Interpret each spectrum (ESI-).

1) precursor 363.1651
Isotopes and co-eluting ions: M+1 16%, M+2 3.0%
- 363.165 : 999 C16H27O9- precursor
- 267.134 : 28
- 257.139 : 14 C13H21O5-
- 211.197 : 13
- 204.066 : 16
- 187.134 : 114 C10H19O3-
- 169.124 : 29 C10H17O2-
- 157.013 : 25 C6H5O5-
- 154.097 : 26
- 153.092 : 114 C9H13O2-
- 138.069 : 16
- 135.083 : 22 C9H11O-
- 127.075 : 36 C7H11O2-
- 123.081 : 13 C8H11O-
- 117.018 : 33 C4H5O4-
- 113.024 : 110 C5H5O3-
- 109.066 : 16 C7H9O-
- 101.990 : 12
- 99.009 : 24 C4H3O3-
- 87.010 : 22 C3H3O3-
- 85.029 : 34 C4H5O2-
- 75.009 : 30 C2H3O3-
Which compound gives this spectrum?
Likely formula C16H28O9 ([M-H]-, ion C16H27O9-). Confidence 0.95. Elutes at 3.4 min. Collision energy 15.

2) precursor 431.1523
- 371.209 : 67
- 364.169 : 212
- 363.165 : 999
- 357.296 : 70
- 305.093 : 61
- 255.162 : 79 C14H23O4-
- 226.047 : 65
- 217.970 : 86
- 211.128 : 94
- 207.063 : 108 C9H12NaO4-
- 204.069 : 158
- 204.064 : 177
- 189.055 : 101
- 180.047 : 142
- 158.062 : 227
- 130.068 : 85
- 129.023 : 65
- 129.020 : 83 C5H5O4-
- 113.025 : 104 C5H5O3-
- 109.067 : 67 C7H9O-
- 106.873 : 94
- 85.031 : 76
What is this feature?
The ion is C17H28NaO11-. Another ion of the same compound would help confirm this. Confidence 0.98. Elutes at 3.4 min. Collision energy 15.

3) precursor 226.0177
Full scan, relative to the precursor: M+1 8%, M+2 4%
- 226.017 : 102 C9H8NO4S- precursor
- 149.061 : 13
- 147.063 : 86
- 147.033 : 14
- 146.061 : 669 C9H8NO-
- 145.053 : 21
- 132.041 : 87
- 131.038 : 999
- 79.957 : 41
What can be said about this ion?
Best ion formula, uncertain: C9H8NO4S-. Confidence 0.87. Elutes at 3.6 min. Collision energy 15.

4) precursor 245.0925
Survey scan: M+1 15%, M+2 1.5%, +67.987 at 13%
- 245.092 : 609 C13H13N2O3- precursor
- 202.054 : 166
- 201.103 : 354 C12H13N2O-
- 199.101 : 135
- 183.089 : 198
- 170.062 : 125 C11H8NO-
- 167.068 : 109
- 165.093 : 114
- 156.890 : 135
- 153.062 : 203
- 144.081 : 999 C10H10N-
- 142.064 : 554
- 130.064 : 520
- 117.034 : 515 C8H5O-
- 116.049 : 947
- 116.036 : 177 C4H6NO3-
- 110.992 : 281
- 99.927 : 181
- 89.040 : 109 C7H5-
- 84.045 : 120 C4H6NO-
- 82.997 : 172
- 74.025 : 928 C2H4NO2-
Best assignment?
Likely formula C13H14N2O3 ([M-H]-, ion C13H13N2O3-). Confidence 0.94. Elutes at 3.9 min. Collision energy 15.
Chance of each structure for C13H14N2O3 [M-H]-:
- 2-[3-(1H-indol-2-yl)propanoylamino]acetic acid, O=C(O)CNC(=O)CCc1cc2ccccc2[nH]1 42%
- O=C(O)C(Cc1c[nH]c2ccccc12)N=CCO 7%
- CC(C(=O)NCC(=O)O)c1c[nH]c2ccccc12 (in silico) 3%
- other 48%

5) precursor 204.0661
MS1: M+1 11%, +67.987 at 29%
- 161.075 : 267
- 160.077 : 999 C10H10NO-
- 159.143 : 85
- 158.062 : 114 C10H8NO-
- 146.058 : 176
- 142.897 : 131
- 131.066 : 193
- 131.051 : 108 C9H7O-
- 130.066 : 755 C9H8N-
- 121.068 : 199
- 117.070 : 118 C9H9-
- 104.915 : 125
- 102.034 : 148
- 77.042 : 290
- 77.038 : 68
What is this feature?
The ion is C11H10NO3-. Confidence 0.97. Elutes at 4.0 min. Collision energy 15.

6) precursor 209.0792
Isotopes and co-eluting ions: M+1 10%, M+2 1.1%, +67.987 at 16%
- 209.080 : 414 C9H14NaO4- precursor
- 192.073 : 14
- 181.079 : 13
- 166.984 : 23
- 165.093 : 27
- 165.088 : 37
- 164.091 : 34
- 163.079 : 48
- 163.074 : 160 C8H12NaO2-
- 161.057 : 66 C8H10NaO2-
- 143.096 : 23
- 142.096 : 35
- 141.178 : 19
- 141.092 : 999 C8H13O2-
- 139.878 : 14
- 139.077 : 18
- 137.058 : 13
- 115.006 : 13
- 76.971 : 117
What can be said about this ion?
The ion is C9H14NaO4-. Another ion of the same compound would help confirm this. Confidence 0.98. Elutes at 4.2 min. Collision energy 15.

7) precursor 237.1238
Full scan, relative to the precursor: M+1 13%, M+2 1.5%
- 237.126 : 39 C12H17N2O3- precursor
- 197.118 : 16
- 196.117 : 150
- 196.109 : 25
- 195.113 : 999 C10H15N2O2-
- 180.913 : 11
- 142.061 : 18
- 128.071 : 46 C6H10NO2-
Best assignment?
Best ion formula, uncertain: C12H17N2O3-. Confidence 0.81. Elutes at 4.3 min. Collision energy 15.

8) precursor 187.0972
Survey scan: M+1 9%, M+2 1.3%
- 187.096 : 79 C9H15O4- precursor
- 172.856 : 129
- 165.203 : 57
- 146.035 : 54
- 131.041 : 107
- 125.098 : 118 C8H13O-
- 123.081 : 50 C8H11O-
- 121.065 : 204 C8H9O-
- 107.050 : 999 C7H7O-
- 105.033 : 79
- 61.027 : 57
What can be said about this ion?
Likely formula C9H16O4 ([M-H]-, ion C9H15O4-). Confidence 0.96. Elutes at 4.3 min. Collision energy 15.
Chance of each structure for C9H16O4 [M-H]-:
- Azelaic acid, O=C(O)CCCCCCCC(=O)O 19%
- 3,4-dimethylheptanedioic acid, CC(CCC(=O)O)C(C)CC(=O)O 8%
- 3,5-dimethylheptanedioic acid, CC(CC(=O)O)CC(C)CC(=O)O 5%
- other 68%

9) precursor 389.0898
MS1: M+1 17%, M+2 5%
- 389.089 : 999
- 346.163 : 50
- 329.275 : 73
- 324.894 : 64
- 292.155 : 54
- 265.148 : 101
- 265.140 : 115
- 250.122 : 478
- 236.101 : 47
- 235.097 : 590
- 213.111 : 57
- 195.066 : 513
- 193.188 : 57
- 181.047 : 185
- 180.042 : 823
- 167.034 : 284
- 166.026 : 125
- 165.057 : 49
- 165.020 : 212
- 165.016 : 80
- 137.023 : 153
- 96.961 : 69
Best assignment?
No confident match or formula. Elutes at 4.4 min. Collision energy 15.

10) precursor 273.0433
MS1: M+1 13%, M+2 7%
- 257.129 : 15
- 228.094 : 16
- 195.045 : 17
- 194.091 : 22
- 193.090 : 58
- 193.085 : 90
- 189.968 : 15
- 185.884 : 18
- 179.067 : 33
- 178.063 : 458
- 165.046 : 34
- 164.044 : 134
- 163.040 : 999 C9H7O3-
- 161.060 : 13
- 151.077 : 13
- 149.062 : 26
- 148.048 : 29
- 136.048 : 40
- 135.045 : 571 C8H7O2-
- 126.009 : 17
- 107.051 : 18
- 85.061 : 13
Identity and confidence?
Likely formula C11H14O6S ([M-H]-, ion C11H13O6S-). Confidence 0.99. Elutes at 4.7 min. Collision energy 15.
Chance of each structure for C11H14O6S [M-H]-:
- (2,6-dimethoxy-4-prop-2-enylphenyl) hydrogen sulfate, C=CCc1cc(OC)c(OS(=O)(=O)O)c(OC)c1 30%
- other 70%

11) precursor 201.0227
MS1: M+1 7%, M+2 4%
- 185.997 : 83
- 185.114 : 120
- 155.110 : 85
- 143.062 : 160
- 121.065 : 999 C8H9O-
- 106.047 : 74
- 106.043 : 155
- 94.096 : 85
Best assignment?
Likely formula C8H10O4S ([M-H]-, ion C8H9O4S-). Confidence 0.98. Elutes at 4.7 min. Collision energy 15.
Chance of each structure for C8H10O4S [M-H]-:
- 3-ethylphenyl sulfate, CCc1cccc(OS(=O)(=O)O)c1 15%
- 4-ethylphenyl hydrogen sulfate, CCc1ccc(OS(=O)(=O)O)cc1 14%
- other 71%

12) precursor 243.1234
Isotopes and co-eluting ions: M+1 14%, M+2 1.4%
- 243.123 : 32 C12H19O5- precursor
- 225.110 : 35
- 208.863 : 44
- 207.856 : 50
- 200.137 : 220
- 199.133 : 999 C11H19O3-
- 197.116 : 53
- 183.103 : 100 C10H15O3-
- 181.124 : 125 C11H17O2-
- 165.092 : 319 C10H13O2-
- 164.896 : 33
- 164.086 : 83
- 163.035 : 40
- 152.047 : 41
- 149.063 : 61
- 143.074 : 128
- 143.070 : 289 C7H11O3-
- 137.025 : 58
- 130.964 : 34
- 113.024 : 45 C5H5O3-
- 107.052 : 35
- 99.927 : 34
Which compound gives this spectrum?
The ion is C12H19O5-. Confidence 1.00. Elutes at 5.1 min. Collision energy 15.

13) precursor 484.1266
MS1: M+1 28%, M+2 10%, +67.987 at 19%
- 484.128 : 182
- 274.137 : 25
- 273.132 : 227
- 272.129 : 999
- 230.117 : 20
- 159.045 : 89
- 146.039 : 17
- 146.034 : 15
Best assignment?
Unassigned. Elutes at 5.4 min. Collision energy 15.

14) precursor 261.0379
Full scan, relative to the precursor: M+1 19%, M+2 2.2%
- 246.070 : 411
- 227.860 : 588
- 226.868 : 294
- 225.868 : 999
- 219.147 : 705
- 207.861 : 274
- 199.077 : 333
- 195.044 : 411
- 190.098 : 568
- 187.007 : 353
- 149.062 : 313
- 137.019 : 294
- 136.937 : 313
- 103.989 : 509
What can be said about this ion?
Unassigned. Elutes at 5.6 min. Collision energy 15.

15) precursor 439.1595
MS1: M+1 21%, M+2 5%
- 439.159 : 792 C21H27O10- precursor
- 421.149 : 58 C21H25O9-
- 264.131 : 23
- 263.127 : 304 C15H19O4-
- 262.120 : 157
- 220.142 : 143
- 219.138 : 999 C14H19O2-
- 218.131 : 400
- 204.116 : 56
- 203.106 : 27
- 175.025 : 38
- 151.077 : 37
- 150.068 : 96
- 150.062 : 31
- 149.061 : 387 C9H9O2-
- 148.055 : 25
- 136.053 : 55
- 115.003 : 23
- 113.024 : 127 C5H5O3-
- 99.010 : 34
- 85.030 : 76 C4H5O2-
- 71.013 : 24
What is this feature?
Likely formula C21H28O10 ([M-H]-, ion C21H27O10-). Confidence 0.97. Elutes at 5.6 min. Collision energy 15.
Chance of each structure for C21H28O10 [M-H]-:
- gamma-CEHC glucuronide, Cc1c(OC2OC(C(=O)O)C(O)C(O)C2O)cc2c(c1C)OC(C)(CCC(=O)O)CC2 44%
- other 56%

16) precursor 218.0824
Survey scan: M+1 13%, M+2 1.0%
- 218.084 : 135 C12H12NO3- precursor
- 214.943 : 55
- 211.844 : 85
- 199.210 : 69
- 189.090 : 60
- 181.175 : 55
- 176.109 : 117
- 175.981 : 55
- 174.092 : 866 C11H12NO-
- 172.077 : 516 C11H10NO-
- 161.109 : 55
- 152.198 : 62
- 147.081 : 250 C10H11O-
- 145.065 : 73 C10H9O-
- 137.974 : 57
- 122.955 : 170
- 117.071 : 999 C9H9-
- 105.017 : 76
- 67.086 : 80
- 67.034 : 73
- 62.891 : 71
- 61.038 : 64
What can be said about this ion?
The ion is C12H12NO3-. Confidence 0.99. Elutes at 6.3 min. Collision energy 15.

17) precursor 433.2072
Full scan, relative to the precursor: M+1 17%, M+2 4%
- 433.208 : 999 C20H33O10- precursor
- 415.194 : 34
- 372.208 : 14
- 371.209 : 16 C19H31O7-
- 371.201 : 14
- 342.074 : 15
- 327.048 : 9
- 299.058 : 12
- 258.179 : 29
- 257.176 : 284 C14H25O4-
- 240.170 : 12
- 239.166 : 46 C14H23O3-
- 175.024 : 16 C6H7O6-
- 137.847 : 14
- 129.091 : 35 C7H13O2-
- 127.076 : 71 C7H11O2-
- 117.021 : 12 C4H5O4-
- 113.024 : 53 C5H5O3-
- 99.009 : 17 C4H3O3-
- 87.008 : 16 C3H3O3-
- 85.030 : 65 C4H5O2-
- 71.015 : 17 C3H3O2-
Best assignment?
Likely formula C20H34O10 ([M-H]-, ion C20H33O10-). Confidence 0.91. Elutes at 6.3 min. Collision energy 15.

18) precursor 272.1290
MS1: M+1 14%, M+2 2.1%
- 272.129 : 999 C16H18NO3- precursor
- 270.113 : 14
- 231.120 : 18
- 230.119 : 66 C14H16NO2-
- 228.104 : 16
- 228.099 : 13
- 202.087 : 16
- 200.071 : 11
- 188.046 : 16
- 187.040 : 61 C11H7O3-
- 185.023 : 9
- 161.060 : 32 C10H9O2-
- 160.048 : 80
- 159.045 : 482 C10H7O2-
- 158.036 : 10
- 147.043 : 25
- 146.038 : 68
- 145.029 : 48 C9H5O2-
- 143.049 : 18
- 135.045 : 54 C8H7O2-
- 133.031 : 12
- 131.050 : 31 C9H7O-
What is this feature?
The ion is C16H18NO3-. Confidence 1.00. Elutes at 6.4 min. Collision energy 15.

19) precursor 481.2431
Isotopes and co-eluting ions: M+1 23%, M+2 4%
- 481.243 : 999 C25H37O9- precursor
- 463.234 : 16 C25H35O8-
- 363.217 : 6 C21H31O5-
- 359.221 : 8 C22H31O4-
- 347.222 : 6 C21H31O4-
- 305.214 : 11 C19H29O3-
- 113.024 : 21 C5H5O3-
- 85.030 : 12 C4H5O2-
- 75.009 : 8 C2H3O3-
Identity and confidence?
Likely formula C25H38O9 ([M-H]-, ion C25H37O9-). Confidence 0.97. Elutes at 6.5 min. Collision energy 15.
Chance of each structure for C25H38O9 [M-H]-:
- 11-beta-hydroxyandrosterone-3-glucuronide, CC12CC(O)C3C(CCC4CC(OC5OC(C(=O)O)C(O)C(O)C5O)CCC43C)C1CCC2=O 7%
- CC12CCC3C(CCC4CC(OC5OC(C(=O)O)C(O)C(O)C5O)CC(O)C43C)C1CCC2=O 4%
- other 89%

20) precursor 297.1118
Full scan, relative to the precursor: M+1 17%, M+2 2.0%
- 297.111 : 745 C18H17O4- precursor
- 263.164 : 46
- 255.130 : 54
- 254.127 : 199
- 253.122 : 999 C17H17O2-
- 251.108 : 41 C17H15O2-
- 251.102 : 30
- 189.054 : 367 C11H9O3-
- 165.056 : 102 C9H9O3-
- 159.046 : 39
- 147.043 : 52
- 145.066 : 196 C10H9O-
- 143.049 : 61 C10H7O-
- 133.066 : 100 C9H9O-
- 131.049 : 146 C9H7O-
- 127.051 : 44
- 121.065 : 222 C8H9O-
- 119.050 : 126 C8H7O-
- 108.054 : 43
- 107.050 : 203 C7H7O-
- 106.044 : 44
- 106.041 : 75
What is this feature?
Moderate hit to Enterolactone, C1OC(=O)C(Cc2cccc(O)c2)C1Cc1cccc(O)c1; C18H18O4 as [M-H]-. The formula is firmer than the structure. Elutes at 6.8 min. Collision energy 15.

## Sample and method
Mass spectrometer: Waters SYNAPT G2-S
